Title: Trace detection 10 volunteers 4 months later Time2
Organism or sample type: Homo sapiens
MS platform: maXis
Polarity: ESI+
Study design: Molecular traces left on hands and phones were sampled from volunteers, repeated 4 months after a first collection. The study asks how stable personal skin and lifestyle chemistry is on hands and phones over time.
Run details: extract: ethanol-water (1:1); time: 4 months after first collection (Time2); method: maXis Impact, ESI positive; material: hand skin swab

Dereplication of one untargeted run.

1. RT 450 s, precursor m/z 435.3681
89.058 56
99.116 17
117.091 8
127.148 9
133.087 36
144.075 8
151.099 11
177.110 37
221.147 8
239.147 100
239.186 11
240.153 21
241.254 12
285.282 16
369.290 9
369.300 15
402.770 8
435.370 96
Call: C24H51O6+; most likely C24H50O6 as [M+H]+. No structure assigned. Likely class: Organooxygen compounds. Confidence 0.92.
Fragment ions: 99.116: C7H15+ | 117.091: C6H13O2+ | 127.148: C9H19+ | 239.147: C10H23O6+ | 241.254: C16H33O+ | 369.300: C22H41O4+ loss of C2H10O2 | 435.370: C24H51O6+ precursor
Structure candidates for C24H50O6 [M+H]+, most likely first: CCCCCCCCCCCCCCOCCOCCOCCOCCOCCO (0.47) | something else (0.53)

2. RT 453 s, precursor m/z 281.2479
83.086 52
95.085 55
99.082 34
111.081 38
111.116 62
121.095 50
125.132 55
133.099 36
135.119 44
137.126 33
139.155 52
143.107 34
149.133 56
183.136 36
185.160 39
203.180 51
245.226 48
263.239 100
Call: The ion is C18H33O2+. Confidence 1.00.
Fragment ions: 83.086: C6H11+ | 95.085: C7H11+ | 99.082: C6H11O+ | 111.081: C7H11O+ | 111.116: C8H15+ | 125.132: C9H17+ | 133.099: C10H13+ | 143.107: C8H15O2+ | 149.133: C11H17+ | 183.136: C11H19O2+ loss of C7H14 | 203.180: C15H23+ loss of C3H10O2 | 245.226: C18H29+ loss of 2 H2O | 263.239: C18H31O+ loss of H2O

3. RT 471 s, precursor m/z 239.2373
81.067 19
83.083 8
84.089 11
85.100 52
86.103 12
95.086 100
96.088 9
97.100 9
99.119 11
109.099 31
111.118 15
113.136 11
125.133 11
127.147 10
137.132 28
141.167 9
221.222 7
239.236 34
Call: The ion is C16H31O+. Likely class: Fatty Acyls. Confidence 1.00.
Fragment ions: 85.100: C6H13+ | 95.086: C7H11+ | 97.100: C7H13+ | 111.118: C8H15+ | 125.133: C9H17+ | 127.147: C9H19+ | 137.132: C10H17+ | 239.236: C16H31O+ precursor

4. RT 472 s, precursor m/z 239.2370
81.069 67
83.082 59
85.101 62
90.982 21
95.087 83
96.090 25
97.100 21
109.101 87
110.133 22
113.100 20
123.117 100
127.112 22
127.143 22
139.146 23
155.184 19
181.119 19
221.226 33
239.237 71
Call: The ion is C16H31O+. Confidence 0.97.
Fragment ions: 81.069: C6H9+ | 85.101: C6H13+ | 95.087: C7H11+ | 97.100: C7H13+ | 109.101: C8H13+ | 123.117: C9H15+ | 127.112: C8H15O+ | 221.226: C16H29+ loss of H2O | 239.237: C16H31O+ precursor

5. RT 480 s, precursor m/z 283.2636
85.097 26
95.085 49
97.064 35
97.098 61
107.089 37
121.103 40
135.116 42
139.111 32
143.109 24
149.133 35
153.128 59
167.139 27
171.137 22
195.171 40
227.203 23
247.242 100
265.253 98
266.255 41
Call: The ion is C18H35O2+. Confidence 1.00.
Fragment ions: 95.085: C7H11+ | 97.064: C6H9O+ | 135.116: C10H15+ | 139.111: C9H15O+ | 149.133: C11H17+ | 153.128: C10H17O+ | 171.137: C10H19O2+ | 227.203: C14H27O2+ loss of C4H8 | 247.242: C18H31+ loss of 2 H2O | 265.253: C18H33O+ loss of H2O

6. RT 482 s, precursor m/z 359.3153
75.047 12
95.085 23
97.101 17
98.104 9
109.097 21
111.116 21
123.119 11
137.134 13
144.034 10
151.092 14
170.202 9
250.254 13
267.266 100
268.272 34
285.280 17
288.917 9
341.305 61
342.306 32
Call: The ion is C21H43O4+. Confidence 1.00.
Fragment ions: 95.085: C7H11+ | 97.101: C7H13+ | 111.116: C8H15+ | 267.266: C18H35O+ loss of C3H8O3 | 285.280: C18H37O2+ loss of C3H6O2 | 341.305: C21H41O3+ loss of H2O
